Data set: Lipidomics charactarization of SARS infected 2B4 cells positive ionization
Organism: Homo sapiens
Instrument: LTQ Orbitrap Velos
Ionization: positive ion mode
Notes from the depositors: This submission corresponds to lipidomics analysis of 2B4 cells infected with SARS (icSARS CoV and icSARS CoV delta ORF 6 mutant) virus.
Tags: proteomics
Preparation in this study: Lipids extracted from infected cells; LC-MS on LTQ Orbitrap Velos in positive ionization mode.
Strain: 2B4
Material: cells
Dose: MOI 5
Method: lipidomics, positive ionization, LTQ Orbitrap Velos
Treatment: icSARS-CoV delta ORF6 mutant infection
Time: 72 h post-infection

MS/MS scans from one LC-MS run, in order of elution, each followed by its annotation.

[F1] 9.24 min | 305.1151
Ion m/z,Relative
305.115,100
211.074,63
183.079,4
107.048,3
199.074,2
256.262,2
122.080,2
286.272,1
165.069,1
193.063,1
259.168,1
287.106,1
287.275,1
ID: Likely formula C20H16O3 ([M+H]+, ion C20H17O3+). (p = 0.90).
Structure candidates for C20H16O3 [M+H]+, most likely first: 4-[2,2-bis(4-hydroxyphenyl)ethenyl]phenol, Oc1ccc(C=C(c2ccc(O)cc2)c2ccc(O)cc2)cc1 0.19 | Cc1cc(C(=C2C=CC(=O)C=C2)c2ccc(O)cc2)ccc1O 0.14 | none of these 0.67
Annotated peaks: m/z 107.048 C7H7O+ | m/z 183.079 C13H11O+ | m/z 211.074 C14H11O2+ | m/z 305.115 precursor

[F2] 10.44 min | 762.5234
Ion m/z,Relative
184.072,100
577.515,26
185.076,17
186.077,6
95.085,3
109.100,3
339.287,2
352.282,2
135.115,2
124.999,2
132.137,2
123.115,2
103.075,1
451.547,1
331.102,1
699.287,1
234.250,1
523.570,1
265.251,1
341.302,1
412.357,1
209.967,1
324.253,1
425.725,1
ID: Likely formula C40H76NO10P ([M+H]+, ion C40H77NO10P+). Likely class: Glycerophospholipids. (p = 0.98).
Annotated peaks: m/z 184.072 C5H15NO4P+

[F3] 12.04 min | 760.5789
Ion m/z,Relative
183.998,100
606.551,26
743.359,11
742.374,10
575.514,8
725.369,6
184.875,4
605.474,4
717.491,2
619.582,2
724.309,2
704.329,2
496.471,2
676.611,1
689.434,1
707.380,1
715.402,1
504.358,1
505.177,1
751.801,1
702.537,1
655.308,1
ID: Likely formula C42H82NO8P ([M+H]+, ion C42H83NO8P+). Likely class: Glycerophospholipids. (p = 0.93).
Structure candidates for C42H82NO8P [M+H]+, most likely first: PE-NMe(18:0/18:1(9Z)), CCCCCCCCC=CCCCCCCCC(=O)OC(COC(=O)CCCCCCCCCCCCCCCCC)COP(=O)(O)OCCNC 0.09 | CCCCCCC=CCCCCCCCCCCCC(=O)OC(COC(=O)CCCCCCCCCCCCCCC)COP(=O)(O)OCCNC 0.08 | none of these 0.83
Annotated peaks: m/z 183.998 C3H7NO6P+ | m/z 606.551 C35H77NO4P+

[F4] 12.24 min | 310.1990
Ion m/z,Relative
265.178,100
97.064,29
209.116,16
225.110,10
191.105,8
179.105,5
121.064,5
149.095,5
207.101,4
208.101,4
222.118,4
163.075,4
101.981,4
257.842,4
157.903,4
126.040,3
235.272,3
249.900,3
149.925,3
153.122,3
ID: The ion is C17H28NO4+. (p = 0.99).
Annotated peaks: m/z 97.064 C6H9O+ | m/z 121.064 C8H9O+ | m/z 149.095 C10H13O+ | m/z 179.105 C11H15O2+ | m/z 191.105 C12H15O2+ | m/z 207.101 C12H15O3+ | m/z 209.116 C12H17O3+ | m/z 225.110 C12H17O4+ | m/z 265.178 C16H25O3+

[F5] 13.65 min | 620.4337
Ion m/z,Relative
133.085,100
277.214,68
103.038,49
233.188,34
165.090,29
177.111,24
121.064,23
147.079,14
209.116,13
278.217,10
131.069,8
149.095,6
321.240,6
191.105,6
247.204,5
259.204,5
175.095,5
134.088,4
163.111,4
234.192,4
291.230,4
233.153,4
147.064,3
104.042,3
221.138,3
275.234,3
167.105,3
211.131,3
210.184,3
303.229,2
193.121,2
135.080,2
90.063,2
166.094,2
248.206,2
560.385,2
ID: Likely formula C32H58O10 ([M+NH4]+, ion C32H62NO10+). (p = 0.97).
Structure candidates for C32H58O10 [M+NH4]+, most likely first: Igepal CA, CC(C)(C)CC(C)(C)c1ccc(OCCOCCOCCOCCOCCOCCOCCOCCOCCO)cc1 0.44 | CCCCCCCCc1ccc(OCCOCCOCCOCCOCCOCCOCCOCCOCCO)cc1 0.14 | none of these 0.42
Annotated peaks: m/z 103.038 C4H7O3+ | m/z 121.064 C8H9O+ | m/z 131.069 C6H11O3+ | m/z 133.085 C6H13O3+ | m/z 147.079 C10H11O+ | m/z 149.095 C10H13O+ | m/z 163.111 C11H15O+ | m/z 165.090 C10H13O2+ | m/z 175.095 C8H15O4+ | m/z 177.111 C8H17O4+ | m/z 191.105 C12H15O2+ | m/z 209.116 C12H17O3+ | m/z 233.188 C16H25O+ | m/z 247.204 C17H27O+ | m/z 259.204 C18H27O+ | m/z 277.214 C18H29O2+ | m/z 291.230 C19H31O2+ | m/z 321.240 C20H33O3+

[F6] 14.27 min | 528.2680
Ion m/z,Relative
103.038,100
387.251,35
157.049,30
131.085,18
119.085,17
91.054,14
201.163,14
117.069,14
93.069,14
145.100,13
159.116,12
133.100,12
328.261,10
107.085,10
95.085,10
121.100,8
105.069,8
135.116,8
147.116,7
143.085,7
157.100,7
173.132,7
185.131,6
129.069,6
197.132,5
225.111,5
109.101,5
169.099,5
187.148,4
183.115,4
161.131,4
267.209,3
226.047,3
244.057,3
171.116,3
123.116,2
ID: Likely formula C26H42NO8P ([M+H]+, ion C26H43NO8P+). (p = 0.92).
Annotated peaks: m/z 91.054 C7H7+ | m/z 93.069 C7H9+ | m/z 95.085 C7H11+ | m/z 103.038 C4H7O3+ | m/z 105.069 C8H9+ | m/z 107.085 C8H11+ | m/z 109.101 C8H13+ | m/z 117.069 C9H9+ | m/z 119.085 C9H11+ | m/z 121.100 C9H13+ | m/z 129.069 C10H9+ | m/z 131.085 C10H11+ | m/z 133.100 C10H13+ | m/z 135.116 C10H15+ | m/z 143.085 C11H11+ | m/z 145.100 C11H13+ | m/z 147.116 C11H15+ | m/z 157.049 C7H9O4+ | m/z 157.100 C12H13+ | m/z 159.116 C12H15+ | m/z 173.132 C13H17+ | m/z 185.131 C14H17+ | m/z 187.148 C14H19+ | m/z 197.132 C15H17+ | m/z 201.163 C15H21+ | m/z 225.111 C12H17O4+ | m/z 328.261 C22H34NO+ | m/z 387.251 C24H35O4+

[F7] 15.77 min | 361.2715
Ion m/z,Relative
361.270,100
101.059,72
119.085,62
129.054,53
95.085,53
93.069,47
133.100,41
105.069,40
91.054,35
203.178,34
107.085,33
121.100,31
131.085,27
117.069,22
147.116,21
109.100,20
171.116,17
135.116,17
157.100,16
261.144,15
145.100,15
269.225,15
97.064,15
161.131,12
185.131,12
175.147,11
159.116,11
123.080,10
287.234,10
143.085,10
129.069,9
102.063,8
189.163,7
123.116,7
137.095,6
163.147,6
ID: The ion is C23H37O3+. (p = 1.00).
Annotated peaks: m/z 91.054 C7H7+ | m/z 93.069 C7H9+ | m/z 95.085 C7H11+ | m/z 97.064 C6H9O+ | m/z 101.059 C5H9O2+ | m/z 105.069 C8H9+ | m/z 107.085 C8H11+ | m/z 109.100 C8H13+ | m/z 117.069 C9H9+ | m/z 119.085 C9H11+ | m/z 121.100 C9H13+ | m/z 123.080 C8H11O+ | m/z 123.116 C9H15+ | m/z 129.054 C6H9O3+ | m/z 129.069 C10H9+ | m/z 131.085 C10H11+ | m/z 133.100 C10H13+ | m/z 135.116 C10H15+ | m/z 137.095 C9H13O+ | m/z 143.085 C11H11+ | m/z 145.100 C11H13+ | m/z 147.116 C11H15+ | m/z 157.100 C12H13+ | m/z 159.116 C12H15+ | m/z 161.131 C12H17+ | m/z 163.147 C12H19+ | m/z 171.116 C13H15+ | m/z 175.147 C13H19+ | m/z 185.131 C14H17+ | m/z 189.163 C14H21+ | m/z 203.178 C15H23+ | m/z 269.225 C20H29+ | m/z 287.234 C20H31O+ | m/z 361.270 precursor

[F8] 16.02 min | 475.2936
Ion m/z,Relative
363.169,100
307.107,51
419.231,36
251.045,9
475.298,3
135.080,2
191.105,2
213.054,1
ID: Likely formula C28H43O4P ([M+H]+, ion C28H44O4P+). (p = 0.99).
Structure candidates for C28H43O4P [M+H]+, most likely first: bis(2,4-ditert-butylphenyl) hydrogen phosphate, CC(C)(C)c1ccc(OP(=O)(O)Oc2ccc(C(C)(C)C)cc2C(C)(C)C)c(C(C)(C)C)c1 0.36 | none of these 0.64
Annotated peaks: m/z 251.045 C12H12O4P+ | m/z 307.107 C16H20O4P+ | m/z 363.169 C20H28O4P+ | m/z 419.231 C24H36O4P+ | m/z 475.298 precursor
